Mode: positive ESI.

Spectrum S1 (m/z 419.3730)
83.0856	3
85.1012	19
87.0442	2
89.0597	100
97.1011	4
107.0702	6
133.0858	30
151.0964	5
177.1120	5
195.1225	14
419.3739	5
Composition C24H51O5+; not identified further. Likely class: Organooxygen compounds. Estimated probability 1.00. Elutes at 7.6 min.
Peak assignments: 419.3739 = precursor | 195.1225 = C8H19O5+ | 151.0964 = C6H15O4+ | 107.0702 = C4H11O3+ | 85.1012 = C6H13+

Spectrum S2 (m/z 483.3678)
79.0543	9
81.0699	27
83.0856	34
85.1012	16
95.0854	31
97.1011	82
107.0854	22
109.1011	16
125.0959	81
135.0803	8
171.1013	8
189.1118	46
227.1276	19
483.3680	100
Best formula C28H50O6 as [M+H]+; not identified further. Elutes at 7.7 min.
Peak assignments: 483.3680 = precursor | 227.1276 = C12H19O4+ | 189.1118 = C9H17O4+ | 171.1013 = C9H15O3+ | 135.0803 = C9H11O+ | 125.0959 = C8H13O+ | 109.1011 = C8H13+ | 107.0854 = C8H11+ | 97.1011 = C7H13+ | 95.0854 = C7H11+ | 85.1012 = C6H13+ | 83.0856 = C6H11+ | 81.0699 = C6H9+ | 79.0543 = C6H7+

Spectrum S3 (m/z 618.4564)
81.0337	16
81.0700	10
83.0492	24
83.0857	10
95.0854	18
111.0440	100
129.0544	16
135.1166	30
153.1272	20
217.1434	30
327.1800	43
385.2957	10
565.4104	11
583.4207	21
C33H64NO9+; most likely C33H60O9 as [M+NH4]+. No structure assigned. Estimated probability 0.99. Elutes at 7.7 min.
Peak assignments: 583.4207 = C33H59O8+ loss of H2O + NH3 | 565.4104 = C33H57O7+ loss of 2 H2O + NH3 | 385.2957 = C22H41O5+ | 327.1800 = C17H27O6+ | 217.1434 = C11H21O4+ | 153.1272 = C10H17O+ | 135.1166 = C10H15+ | 129.0544 = C6H9O3+ | 111.0440 = C6H7O2+ | 95.0854 = C7H11+ | 83.0857 = C6H11+ | 83.0492 = C5H7O+ | 81.0700 = C6H9+ | 81.0337 = C5H5O+

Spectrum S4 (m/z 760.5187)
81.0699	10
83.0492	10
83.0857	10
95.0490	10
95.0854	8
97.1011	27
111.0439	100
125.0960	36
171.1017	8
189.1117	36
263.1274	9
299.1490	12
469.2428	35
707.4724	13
C40H74NO12+; most likely C40H70O12 as [M+NH4]+. No structure assigned. Estimated probability 0.94. Elutes at 7.7 min.
Peak assignments: 707.4724 = C40H67O10+ loss of 2 H2O + NH3 | 299.1490 = C15H23O6+ | 263.1274 = C15H19O4+ | 189.1117 = C9H17O4+ | 171.1017 = C9H15O3+ | 125.0960 = C8H13O+ | 111.0439 = C6H7O2+ | 97.1011 = C7H13+ | 95.0854 = C7H11+ | 95.0490 = C6H7O+ | 83.0857 = C6H11+ | 83.0492 = C5H7O+ | 81.0699 = C6H9+

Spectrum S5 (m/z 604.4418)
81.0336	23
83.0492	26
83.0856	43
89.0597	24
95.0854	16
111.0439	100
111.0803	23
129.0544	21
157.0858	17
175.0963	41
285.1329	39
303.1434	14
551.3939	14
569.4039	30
C32H62NO9+; most likely C32H58O9 as [M+NH4]+. No structure assigned. Estimated probability 0.96. Elutes at 7.8 min.
Peak assignments: 569.4039 = C32H57O8+ loss of H2O + NH3 | 551.3939 = C32H55O7+ loss of 2 H2O + NH3 | 303.1434 = C14H23O7+ | 285.1329 = C14H21O6+ | 175.0963 = C8H15O4+ | 157.0858 = C8H13O3+ | 129.0544 = C6H9O3+ | 111.0803 = C7H11O+ | 111.0439 = C6H7O2+ | 95.0854 = C7H11+ | 83.0856 = C6H11+ | 83.0492 = C5H7O+ | 81.0336 = C5H5O+

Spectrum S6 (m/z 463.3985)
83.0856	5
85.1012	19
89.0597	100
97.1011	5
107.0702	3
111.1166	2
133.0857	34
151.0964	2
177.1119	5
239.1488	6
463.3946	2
Composition C26H55O6+; not identified further. Likely class: Organooxygen compounds. Estimated probability 1.00. Elutes at 7.8 min.
Peak assignments: 463.3946 = precursor | 239.1488 = C10H23O6+ | 97.1011 = C7H13+ | 85.1012 = C6H13+ | 83.0856 = C6H11+

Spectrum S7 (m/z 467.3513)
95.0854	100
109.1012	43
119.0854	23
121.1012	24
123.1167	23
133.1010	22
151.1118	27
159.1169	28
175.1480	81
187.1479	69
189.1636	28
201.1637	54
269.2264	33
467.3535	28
Composition C31H47O3+; not identified further. Likely class: Prenol lipids. Estimated probability 0.99. Elutes at 7.9 min.
Peak assignments: 467.3535 = precursor | 269.2264 = C20H29+ | 201.1637 = C15H21+ | 189.1636 = C14H21+ | 187.1479 = C14H19+ | 175.1480 = C13H19+ | 159.1169 = C12H15+ | 151.1118 = C10H15O+ | 133.1010 = C10H13+ | 123.1167 = C9H15+ | 121.1012 = C9H13+ | 119.0854 = C9H11+ | 109.1012 = C8H13+ | 95.0854 = C7H11+

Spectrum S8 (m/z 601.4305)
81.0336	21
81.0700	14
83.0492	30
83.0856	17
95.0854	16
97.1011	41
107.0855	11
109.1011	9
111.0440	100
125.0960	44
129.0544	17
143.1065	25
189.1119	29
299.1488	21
Composition C33H61O9+; not identified further. Another ion of the same compound would help confirm this. Estimated probability 0.91. Elutes at 7.9 min.
Peak assignments: 299.1488 = C15H23O6+ | 189.1119 = C9H17O4+ | 143.1065 = C8H15O2+ | 129.0544 = C6H9O3+ | 125.0960 = C8H13O+ | 111.0440 = C6H7O2+ | 109.1011 = C8H13+ | 107.0855 = C8H11+ | 97.1011 = C7H13+ | 95.0854 = C7H11+ | 83.0856 = C6H11+ | 83.0492 = C5H7O+ | 81.0700 = C6H9+ | 81.0336 = C5H5O+

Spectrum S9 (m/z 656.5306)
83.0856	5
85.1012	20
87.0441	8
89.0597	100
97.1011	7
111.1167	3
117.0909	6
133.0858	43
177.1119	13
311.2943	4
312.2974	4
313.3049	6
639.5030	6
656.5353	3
Composition C34H74NO10+; not identified further. Likely class: Organooxygen compounds. Estimated probability 1.00. Elutes at 8.1 min.
Peak assignments: 656.5353 = precursor | 639.5030 = C34H71O10+ loss of NH3 | 117.0909 = C6H13O2+ | 97.1011 = C7H13+ | 87.0441 = C4H7O2+ | 85.1012 = C6H13+ | 83.0856 = C6H11+

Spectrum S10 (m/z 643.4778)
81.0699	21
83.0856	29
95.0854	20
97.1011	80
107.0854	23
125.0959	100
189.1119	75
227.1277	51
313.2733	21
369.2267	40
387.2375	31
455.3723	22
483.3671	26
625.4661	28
C36H67O9+; most likely C36H66O9 as [M+H]+. No structure assigned. Estimated probability 0.94. Elutes at 8.2 min.
Peak assignments: 625.4661 = C36H65O8+ loss of H2O | 483.3671 = C28H51O6+ | 455.3723 = C27H51O5+ | 387.2375 = C20H35O7+ | 369.2267 = C20H33O6+ | 313.2733 = C19H37O3+ | 227.1277 = C12H19O4+ | 189.1119 = C9H17O4+ | 125.0959 = C8H13O+ | 107.0854 = C8H11+ | 97.1011 = C7H13+ | 95.0854 = C7H11+ | 83.0856 = C6H11+ | 81.0699 = C6H9+

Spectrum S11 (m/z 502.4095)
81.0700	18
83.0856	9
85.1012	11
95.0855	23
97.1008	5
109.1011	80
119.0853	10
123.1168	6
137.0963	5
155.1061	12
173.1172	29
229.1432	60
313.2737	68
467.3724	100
Composition C28H56NO6+; not identified further. Likely class: Glycerolipids. Estimated probability 1.00. Elutes at 8.2 min.
Peak assignments: 467.3724 = C28H51O5+ loss of H2O + NH3 | 313.2737 = C19H37O3+ | 229.1432 = C12H21O4+ | 173.1172 = C9H17O3+ | 155.1061 = C9H15O2+ | 137.0963 = C9H13O+ | 123.1168 = C9H15+ | 119.0853 = C9H11+ | 109.1011 = C8H13+ | 97.1008 = C7H13+ | 95.0855 = C7H11+ | 85.1012 = C6H13+ | 83.0856 = C6H11+ | 81.0700 = C6H9+

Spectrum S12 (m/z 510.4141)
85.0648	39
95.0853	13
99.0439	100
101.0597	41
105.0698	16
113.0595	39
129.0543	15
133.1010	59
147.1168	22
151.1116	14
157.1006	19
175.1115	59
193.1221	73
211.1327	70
C30H56NO5+; most likely C30H52O5 as [M+NH4]+. No structure assigned. Estimated probability 0.92. Elutes at 8.3 min.
Peak assignments: 211.1327 = C12H19O3+ | 193.1221 = C12H17O2+ | 175.1115 = C12H15O+ | 157.1006 = C12H13+ | 151.1116 = C10H15O+ | 147.1168 = C11H15+ | 133.1010 = C10H13+ | 129.0543 = C6H9O3+ | 113.0595 = C6H9O2+ | 105.0698 = C8H9+ | 101.0597 = C5H9O2+ | 99.0439 = C5H7O2+ | 95.0853 = C7H11+ | 85.0648 = C5H9O+

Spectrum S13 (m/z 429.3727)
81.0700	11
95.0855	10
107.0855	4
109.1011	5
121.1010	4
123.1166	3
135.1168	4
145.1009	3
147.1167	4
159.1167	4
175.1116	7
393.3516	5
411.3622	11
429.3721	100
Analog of 7-Oxocholesterol (CC(C)CCCC(C)C1CCC2C3C(=O)C=C4CC(O)CCC4(C)C3CCC12C); mass difference +28.0313, +C2H4. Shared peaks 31, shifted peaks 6. That gives C29H48O2 ([M+H]+). The scaffold is a hypothesis. Elutes at 8.5 min.
Peak assignments: 429.3721 = precursor | 411.3622 = C29H47O+ loss of H2O | 393.3516 = C29H45+ loss of 2 H2O | 175.1116 = C12H15O+ | 159.1167 = C12H15+ | 147.1167 = C11H15+ | 145.1009 = C11H13+ | 135.1168 = C10H15+ | 123.1166 = C9H15+ | 121.1010 = C9H13+ | 109.1011 = C8H13+ | 107.0855 = C8H11+ | 95.0855 = C7H11+ | 81.0700 = C6H9+

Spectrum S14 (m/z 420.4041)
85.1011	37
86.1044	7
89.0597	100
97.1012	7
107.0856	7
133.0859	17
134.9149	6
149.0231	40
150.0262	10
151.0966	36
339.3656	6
C24H54NO4+; most likely C24H50O4 as [M+NH4]+. No structure assigned. Estimated probability 0.96. Elutes at 8.5 min.
Possible structures for C24H50O4 [M+NH4]+ (probability): 2-[2-(2-octadecoxyethoxy)ethoxy]ethanol, CCCCCCCCCCCCCCCCCCOCCOCCOCCO: 0.43 | CC(C)CCCCCCCCCCCCCCCOCCOCCOCCO (in silico): 0.08 | none of these: 0.49
Peak assignments: 151.0966 = C6H15O4+ | 107.0856 = C8H11+ | 97.1012 = C7H13+ | 85.1011 = C6H13+

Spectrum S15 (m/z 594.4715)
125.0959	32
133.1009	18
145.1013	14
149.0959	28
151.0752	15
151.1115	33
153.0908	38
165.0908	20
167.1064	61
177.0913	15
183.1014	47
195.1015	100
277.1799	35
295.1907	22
C35H64NO6+; most likely C35H60O6 as [M+NH4]+. No structure assigned. Estimated probability 0.94. Elutes at 8.6 min.
Peak assignments: 295.1907 = C17H27O4+ | 277.1799 = C17H25O3+ | 195.1015 = C11H15O3+ | 183.1014 = C10H15O3+ | 177.0913 = C11H13O2+ | 167.1064 = C10H15O2+ | 165.0908 = C10H13O2+ | 153.0908 = C9H13O2+ | 151.1115 = C10H15O+ | 151.0752 = C9H11O2+ | 149.0959 = C10H13O+ | 145.1013 = C11H13+ | 133.1009 = C10H13+ | 125.0959 = C8H13O+

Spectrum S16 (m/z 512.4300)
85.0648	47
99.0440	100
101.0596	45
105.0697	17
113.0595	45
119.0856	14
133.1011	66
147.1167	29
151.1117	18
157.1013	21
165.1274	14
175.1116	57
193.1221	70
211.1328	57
Ion formula probably C30H58NO5+. Estimated probability 0.78. Elutes at 8.6 min.
Peak assignments: 211.1328 = C12H19O3+ | 193.1221 = C12H17O2+ | 175.1116 = C12H15O+ | 165.1274 = C11H17O+ | 157.1013 = C12H13+ | 151.1117 = C10H15O+ | 147.1167 = C11H15+ | 133.1011 = C10H13+ | 119.0856 = C9H11+ | 113.0595 = C6H9O2+ | 105.0697 = C8H9+ | 101.0596 = C5H9O2+ | 99.0440 = C5H7O2+ | 85.0648 = C5H9O+

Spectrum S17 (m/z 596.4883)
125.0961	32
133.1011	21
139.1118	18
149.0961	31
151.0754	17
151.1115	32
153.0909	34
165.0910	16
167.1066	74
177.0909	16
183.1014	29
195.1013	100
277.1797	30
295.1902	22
C35H66NO6+; most likely C35H62O6 as [M+NH4]+. No structure assigned. Estimated probability 0.95. Elutes at 8.8 min.
Peak assignments: 295.1902 = C17H27O4+ | 277.1797 = C17H25O3+ | 195.1013 = C11H15O3+ | 183.1014 = C10H15O3+ | 177.0909 = C11H13O2+ | 167.1066 = C10H15O2+ | 165.0910 = C10H13O2+ | 153.0909 = C9H13O2+ | 151.1115 = C10H15O+ | 151.0754 = C9H11O2+ | 149.0961 = C10H13O+ | 139.1118 = C9H15O+ | 133.1011 = C10H13+ | 125.0961 = C8H13O+

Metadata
Study organism: Homo sapiens
Acquired on: Q Exactive
Run details: setting: house; material: surface swab; extract: ethanol
Dataset: Homechem LCMS data
